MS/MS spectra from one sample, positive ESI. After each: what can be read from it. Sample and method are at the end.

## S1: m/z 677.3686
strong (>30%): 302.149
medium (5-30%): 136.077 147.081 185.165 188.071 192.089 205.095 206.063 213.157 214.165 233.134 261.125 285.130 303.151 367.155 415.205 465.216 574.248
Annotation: C36H49N6O7+; most likely C36H48N6O7 as [M+H]+. No structure assigned. Eluted at 231 s.
Ranked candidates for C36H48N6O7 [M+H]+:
CCC(C)C(N)C(=O)NC(C(=O)NC(Cc1ccc(O)cc1)C(=O)N1CCCC1C(=O)NC(Cc1c[nH]c2ccccc12)C(=O)O)C(C)C: 0.20
CCC(C)C(NC(=O)C(N)C(C)C)C(=O)NC(Cc1ccc(O)cc1)C(=O)N1CCCC1C(=O)NC(Cc1c[nH]c2ccccc12)C(=O)O (in silico): 0.13
something else: 0.67
Peak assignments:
136.077 C8H10NO+
147.081 C10H11O+
185.165 C10H21N2O+
188.071 C11H10NO2+
192.089 C8H10N5O+
214.165 C9H20N5O+
415.205 C26H27N2O3+
465.216 C25H29N4O5+

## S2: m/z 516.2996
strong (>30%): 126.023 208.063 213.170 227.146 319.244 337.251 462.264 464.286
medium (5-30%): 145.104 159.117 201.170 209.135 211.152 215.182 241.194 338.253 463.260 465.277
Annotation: Composition C26H46NO7S+; not identified further. Class: Steroids and steroid derivatives. Eluted at 296 s.
Peak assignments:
126.023 C2H8NO3S+
145.104 C8H17S+
159.117 C12H15+
201.170 C12H25S+
211.152 C13H23S+
213.170 C13H25S+
215.182 C13H27S+
241.194 C18H25+
337.251 C24H33O+
462.264 C26H40NO4S+

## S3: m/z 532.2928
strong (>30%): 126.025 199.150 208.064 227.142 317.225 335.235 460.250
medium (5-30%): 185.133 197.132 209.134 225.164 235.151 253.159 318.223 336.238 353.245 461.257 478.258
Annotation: C26H46NO8S+; most likely C26H45NO8S as [M+H]+. No structure assigned. Eluted at 214 s.
Ranked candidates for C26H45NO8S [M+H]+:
CC(CCC(=O)NCCS(=O)(=O)O)C1CCC2(O)C3C(O)CC4CC(O)CC(O)C4(C)C3CCC12C: 0.04
CC(CCC(=O)NCCS(=O)(=O)O)C1CCC2C3C(O)C(O)C4CC(O)CCC4(C)C3CC(O)C12C (in silico): 0.03
CC(CCC(=O)NCCS(=O)(=O)O)C1CCC2C3C(O)CC4CC(O)CC(O)C4(C)C3CC(O)C12C (in silico): 0.03
something else: 0.90
Peak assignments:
185.133 C14H17+
197.132 C15H17+
208.064 C7H14NO4S+
225.164 C17H21+
227.142 C16H19O+
253.159 C18H21O+
317.225 C24H29+
335.235 C24H31O+
353.245 C24H33O2+
460.250 C26H38NO4S+
461.257 C23H41O7S+
478.258 C26H40NO5S+

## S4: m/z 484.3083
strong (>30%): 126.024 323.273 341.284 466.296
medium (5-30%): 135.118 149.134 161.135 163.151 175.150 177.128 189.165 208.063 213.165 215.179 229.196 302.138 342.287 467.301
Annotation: Neutral formula C26H45NO5S ([M+H]+); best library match Taurolithocholic acid, SMILES CC(CCC(=O)NCCS(=O)(=O)O)C1CCC2C3CCC4CC(O)CCC4(C)C3CCC12C. Eluted at 318 s.
Peak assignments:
135.118 C10H15+
149.134 C11H17+
161.135 C9H21S+
177.128 C12H17O+
189.165 C14H21+
208.063 C7H14NO4S+ from *C(C)CCC(=O)NCCS(=O)(=O)O
213.165 C16H21+
215.179 C16H23+
323.273 C24H35+
466.296 C26H44NO4S+

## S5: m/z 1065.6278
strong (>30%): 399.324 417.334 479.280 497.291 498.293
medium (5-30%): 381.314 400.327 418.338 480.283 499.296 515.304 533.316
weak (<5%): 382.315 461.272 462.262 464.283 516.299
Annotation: Composition C54H97O16S2+; not identified further. Eluted at 291 s.
Ranked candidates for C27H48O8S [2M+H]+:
5b-Cyprinol sulfate, CC(CCCC(CO)COS(=O)(=O)O)C1CCC2C3C(O)CC4CC(O)CCC4(C)C3CC(O)C12C: 0.24
CC(CCCC(CO)COS(=O)(=O)O)C1CCC2C3C(O)CC4CC(O)CCC4(C)C3C(O)CC12C: 0.07
CC(CCCC(C)(O)COS(=O)(=O)O)C1CCC2C3C(O)CC4CC(O)CCC4(C)C3CC(O)C12C: 0.03
something else: 0.66
Peak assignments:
381.314 C27H41O+
399.324 C27H43O2+
417.334 C27H45O3+

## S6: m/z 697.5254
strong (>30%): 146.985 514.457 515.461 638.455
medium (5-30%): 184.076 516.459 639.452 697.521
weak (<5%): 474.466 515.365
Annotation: C37H75N2NaO6P+; most likely C37H75N2O6P as [M+Na]+. No structure assigned. Eluted at 478 s.
Peak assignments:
146.985 C4H4O4P+
638.455 C34H66NNaO6P+
639.452 C33H65N2NaO6P+
697.521 C37H75N2NaO6P+ precursor

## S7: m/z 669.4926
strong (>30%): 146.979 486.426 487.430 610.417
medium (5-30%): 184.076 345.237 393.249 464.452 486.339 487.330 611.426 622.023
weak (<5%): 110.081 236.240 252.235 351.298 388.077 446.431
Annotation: C35H71N2NaO6P+; most likely C35H71N2O6P as [M+Na]+. No structure assigned. Eluted at 443 s.
Peak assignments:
184.076 C12H10NO+
236.240 C16H30N+
252.235 C16H30NO+
446.431 C28H57NNaO+
486.339 C26H49NO5P+
610.417 C32H62NNaO6P+

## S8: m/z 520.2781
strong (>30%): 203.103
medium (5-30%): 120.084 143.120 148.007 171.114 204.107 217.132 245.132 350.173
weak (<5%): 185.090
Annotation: C25H38N5O7+; most likely C25H37N5O7 as [M+H]+. No structure assigned. Eluted at 172 s.
Peak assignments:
143.120 C7H15N2O+
171.114 C8H15N2O2+
203.103 C8H15N2O4+

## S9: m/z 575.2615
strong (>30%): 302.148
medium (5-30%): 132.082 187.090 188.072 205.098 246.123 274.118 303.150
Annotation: Composition C30H35N6O6+; not identified further. Eluted at 231 s.
Peak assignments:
132.082 C9H10N+
188.072 C11H10NO2+
205.098 C11H13N2O2+
246.123 C13H16N3O2+

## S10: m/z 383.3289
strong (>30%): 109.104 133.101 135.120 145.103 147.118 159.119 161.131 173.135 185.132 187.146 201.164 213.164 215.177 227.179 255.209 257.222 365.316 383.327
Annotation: Composition C27H43O+; not identified further. Possibly formed in the source. Eluted at 327 s.
Peak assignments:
133.101 C10H13+
145.103 C11H13+
147.118 C11H15+
159.119 C12H15+
161.131 C12H17+
173.135 C13H17+
185.132 C14H17+
201.164 C15H21+
213.164 C16H21+
227.179 C17H23+
255.209 C19H27+
383.327 C27H43O+ precursor

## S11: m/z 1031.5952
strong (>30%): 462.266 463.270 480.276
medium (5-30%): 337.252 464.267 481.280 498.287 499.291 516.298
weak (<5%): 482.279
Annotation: Composition C52H91N2O14S2+; not identified further. Eluted at 259 s.
Ranked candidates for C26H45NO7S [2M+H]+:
Taurocholic acid, CC(CCC(=O)NCCS(=O)(=O)O)C1CCC2C3C(O)CC4CC(O)CCC4(C)C3CC(O)C12C: 0.30
CC1CC(O)CC2CC(O)C3C(CC(O)C4(C)C(C(C)CCC(=O)NCCS(=O)(=O)O)CCC34)C12: 0.03
something else: 0.67

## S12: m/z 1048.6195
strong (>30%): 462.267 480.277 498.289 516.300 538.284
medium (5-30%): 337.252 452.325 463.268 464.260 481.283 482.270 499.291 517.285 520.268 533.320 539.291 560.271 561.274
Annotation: Composition C52H94N3O14S2+; not identified further. This ion alone may not settle the call. Eluted at 263 s.

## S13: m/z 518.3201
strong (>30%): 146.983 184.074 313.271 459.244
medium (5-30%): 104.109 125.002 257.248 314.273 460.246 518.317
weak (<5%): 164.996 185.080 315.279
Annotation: Composition C24H50NNaO7P+; not identified further. Eluted at 348 s.
Peak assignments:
257.248 C16H33O2+
313.271 C19H37O3+
459.244 C21H41NaO7P+
518.317 C24H50NNaO7P+ precursor

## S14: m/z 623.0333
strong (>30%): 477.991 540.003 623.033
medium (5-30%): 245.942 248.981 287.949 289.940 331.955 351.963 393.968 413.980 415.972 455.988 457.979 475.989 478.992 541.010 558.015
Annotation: Unassigned. Eluted at 473 s.

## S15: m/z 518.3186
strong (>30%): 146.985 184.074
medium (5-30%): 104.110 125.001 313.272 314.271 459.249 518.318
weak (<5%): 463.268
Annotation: Composition C24H50NNaO7P+; not identified further. Eluted at 350 s.
Peak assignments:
146.985 C4H4O4P+
313.272 C19H37O3+
314.271 C18H36NO3+
459.249 C21H41NaO7P+
518.318 C24H50NNaO7P+ precursor

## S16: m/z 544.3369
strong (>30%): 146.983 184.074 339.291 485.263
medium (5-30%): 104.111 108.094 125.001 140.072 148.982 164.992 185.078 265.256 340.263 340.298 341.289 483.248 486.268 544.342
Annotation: Composition C26H52NNaO7P+; not identified further. Eluted at 358 s.
Peak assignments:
140.072 C7H10NO2+
164.992 C2H7NaO5P+
265.256 C18H33O+
341.289 C24H37O+
485.263 C23H43NaO7P+
544.342 C26H52NNaO7P+ precursor

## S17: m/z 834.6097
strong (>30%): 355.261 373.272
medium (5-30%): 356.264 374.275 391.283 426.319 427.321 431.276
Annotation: Composition C48H84NO10+; not identified further. Class: Steroids and steroid derivatives. Eluted at 298 s.
Peak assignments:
355.261 C24H35O2+
373.272 C24H37O3+
391.283 C24H39O4+

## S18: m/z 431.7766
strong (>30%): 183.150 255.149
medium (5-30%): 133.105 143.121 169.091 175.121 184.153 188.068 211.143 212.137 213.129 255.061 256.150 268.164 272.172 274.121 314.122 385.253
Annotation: Not annotated. Eluted at 208 s.

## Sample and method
Source given for the study: animalia
Mass spectrometer: maXis
Preparation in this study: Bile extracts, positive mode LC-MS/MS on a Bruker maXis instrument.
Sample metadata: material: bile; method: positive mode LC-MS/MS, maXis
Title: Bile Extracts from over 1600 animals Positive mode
